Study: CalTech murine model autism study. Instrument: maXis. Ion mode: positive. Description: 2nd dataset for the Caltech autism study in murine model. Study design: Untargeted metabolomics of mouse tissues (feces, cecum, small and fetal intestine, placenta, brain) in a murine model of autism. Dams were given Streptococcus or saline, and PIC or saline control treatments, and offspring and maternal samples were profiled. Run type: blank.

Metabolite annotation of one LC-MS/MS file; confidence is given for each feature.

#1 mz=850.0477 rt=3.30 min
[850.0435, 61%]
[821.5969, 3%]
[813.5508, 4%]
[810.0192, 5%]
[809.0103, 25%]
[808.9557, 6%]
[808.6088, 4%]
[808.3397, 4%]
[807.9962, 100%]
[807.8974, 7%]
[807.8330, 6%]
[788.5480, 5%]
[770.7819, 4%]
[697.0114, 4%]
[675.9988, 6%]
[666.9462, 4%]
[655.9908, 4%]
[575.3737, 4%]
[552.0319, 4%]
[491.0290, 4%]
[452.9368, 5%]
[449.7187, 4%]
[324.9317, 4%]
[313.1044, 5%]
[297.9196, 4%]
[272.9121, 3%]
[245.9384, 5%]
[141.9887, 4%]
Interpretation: Unassigned.

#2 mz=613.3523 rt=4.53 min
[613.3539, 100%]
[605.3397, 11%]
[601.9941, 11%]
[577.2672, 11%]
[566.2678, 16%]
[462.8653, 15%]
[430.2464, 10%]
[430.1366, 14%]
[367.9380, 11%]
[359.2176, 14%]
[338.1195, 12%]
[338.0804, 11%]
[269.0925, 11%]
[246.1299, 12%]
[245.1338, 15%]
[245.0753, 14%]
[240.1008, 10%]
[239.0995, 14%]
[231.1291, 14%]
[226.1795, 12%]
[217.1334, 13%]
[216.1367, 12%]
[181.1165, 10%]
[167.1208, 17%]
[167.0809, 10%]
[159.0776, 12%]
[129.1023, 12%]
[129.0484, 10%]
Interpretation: Not annotated.

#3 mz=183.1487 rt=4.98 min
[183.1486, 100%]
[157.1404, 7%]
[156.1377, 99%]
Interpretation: C10H19N2O+; most likely C10H18N2O as [M+H]+. No structure assigned. Confidence 0.99.
Peaks: m/z 183.1486 precursor; m/z 156.1377 C9H18NO+ (HCN lost)

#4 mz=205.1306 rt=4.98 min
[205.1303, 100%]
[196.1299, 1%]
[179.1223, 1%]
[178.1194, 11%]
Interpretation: Composition C10H18N2NaO+; not identified further. Confidence 0.94.
Peaks: m/z 205.1303 precursor; m/z 178.1194 C9H17NNaO+ (HCN lost)

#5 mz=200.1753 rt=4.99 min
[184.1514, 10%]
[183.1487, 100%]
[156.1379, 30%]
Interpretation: Composition C10H22N3O+; not identified further. Confidence 1.00.
Chance of each structure for C10H18N2O [M+NH4]+: N-(1-cyano-2-methylpropyl)-2,2-dimethylpropanamide, CC(C)C(C#N)NC(=O)C(C)(C)C, p=0.08; N-(2-cyanobutan-2-yl)-2,2-dimethylpropanamide, CCC(C)(C#N)NC(=O)C(C)(C)C, p=0.08; N-(1-cyanobutyl)-2,2-dimethylpropanamide, CCCC(C#N)NC(=O)C(C)(C)C, p=0.06; N-(1-cyano-2-methylpropyl)-3-methylbutanamide, CC(C)CC(=O)NC(C#N)C(C)C, p=0.05; none of these, p=0.73
Peaks: m/z 183.1487 C10H19N2O+ (NH3 lost); m/z 156.1379 C9H18NO+ (CH4N2 lost)

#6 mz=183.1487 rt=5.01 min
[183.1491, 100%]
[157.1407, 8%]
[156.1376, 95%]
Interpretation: Composition C10H19N2O+; not identified further. Confidence 0.97.
Peaks: m/z 183.1491 precursor; m/z 156.1376 C9H18NO+ (HCN lost)

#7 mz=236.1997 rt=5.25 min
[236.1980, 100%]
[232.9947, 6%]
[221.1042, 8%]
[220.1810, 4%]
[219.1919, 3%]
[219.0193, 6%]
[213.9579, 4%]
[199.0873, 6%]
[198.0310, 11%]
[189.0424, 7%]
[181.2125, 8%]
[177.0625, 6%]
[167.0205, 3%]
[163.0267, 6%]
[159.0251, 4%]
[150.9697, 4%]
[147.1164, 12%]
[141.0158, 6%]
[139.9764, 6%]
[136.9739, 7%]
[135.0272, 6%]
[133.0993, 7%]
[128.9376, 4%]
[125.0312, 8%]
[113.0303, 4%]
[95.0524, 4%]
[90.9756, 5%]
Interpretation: Unassigned.

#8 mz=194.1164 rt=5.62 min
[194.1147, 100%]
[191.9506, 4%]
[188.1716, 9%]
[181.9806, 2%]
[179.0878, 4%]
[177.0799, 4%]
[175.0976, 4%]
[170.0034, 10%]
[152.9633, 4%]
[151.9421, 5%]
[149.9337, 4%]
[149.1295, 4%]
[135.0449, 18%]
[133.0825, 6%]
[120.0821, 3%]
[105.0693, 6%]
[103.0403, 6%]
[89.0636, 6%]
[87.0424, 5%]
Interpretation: Unassigned.

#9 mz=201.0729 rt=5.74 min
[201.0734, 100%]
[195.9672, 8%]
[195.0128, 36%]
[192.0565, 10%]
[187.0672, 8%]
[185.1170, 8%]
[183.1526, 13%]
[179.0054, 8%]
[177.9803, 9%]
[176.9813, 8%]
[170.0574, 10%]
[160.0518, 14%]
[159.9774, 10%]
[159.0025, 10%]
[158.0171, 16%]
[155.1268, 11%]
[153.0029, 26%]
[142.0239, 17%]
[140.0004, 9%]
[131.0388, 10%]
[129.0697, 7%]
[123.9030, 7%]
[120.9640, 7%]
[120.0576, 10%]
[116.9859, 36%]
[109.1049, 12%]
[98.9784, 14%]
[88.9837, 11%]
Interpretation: No confident match or formula.

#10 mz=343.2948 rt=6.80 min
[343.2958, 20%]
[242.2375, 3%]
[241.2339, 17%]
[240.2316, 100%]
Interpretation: Composition C19H39N2O3+; not identified further. Class: Carboxylic acids and derivatives. Confidence 1.00.
Peaks: m/z 343.2958 precursor; m/z 240.2316 C15H30NO+

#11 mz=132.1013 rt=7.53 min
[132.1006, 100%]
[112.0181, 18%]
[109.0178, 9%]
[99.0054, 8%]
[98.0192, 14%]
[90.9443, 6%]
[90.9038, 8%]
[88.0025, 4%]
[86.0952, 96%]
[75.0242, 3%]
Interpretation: C6H14NO2+; most likely C6H13NO2 as [M+H]+. No structure assigned. Class: Carboxylic acids and derivatives. Confidence 0.98.
Chance of each structure for C6H13NO2 [M+H]+: Leucine, CC(C)CC(N)C(=O)O, p=0.13; Isoleucine, CCC(C)C(N)C(=O)O, p=0.05; none of these, p=0.82
Peaks: m/z 132.1006 precursor; m/z 86.0952 C5H12N+ (CH2O2 lost)

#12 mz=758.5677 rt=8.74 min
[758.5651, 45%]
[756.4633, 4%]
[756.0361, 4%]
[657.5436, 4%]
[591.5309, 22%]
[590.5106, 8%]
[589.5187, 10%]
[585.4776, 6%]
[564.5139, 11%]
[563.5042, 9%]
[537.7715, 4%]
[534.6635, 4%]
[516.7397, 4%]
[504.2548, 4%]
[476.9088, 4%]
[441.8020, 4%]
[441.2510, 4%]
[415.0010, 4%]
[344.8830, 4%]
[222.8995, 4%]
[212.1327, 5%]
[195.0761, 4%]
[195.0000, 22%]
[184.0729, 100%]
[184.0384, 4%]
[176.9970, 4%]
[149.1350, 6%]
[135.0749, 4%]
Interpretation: Fragments are those of a phosphatidylcholine. Mass fits PC 34:2, C42H80NO8P, as [M+H]+. Only the total of carbons and double bonds is known.
Peaks: m/z 758.5651 precursor; m/z 591.5309 C38H71O4+; m/z 590.5106 C37H68NO4+; m/z 589.5187 C38H69O4+; m/z 563.5042 C36H67O4+; m/z 184.0729 C5H15NO4P+; m/z 184.0384 C11H6NO2+
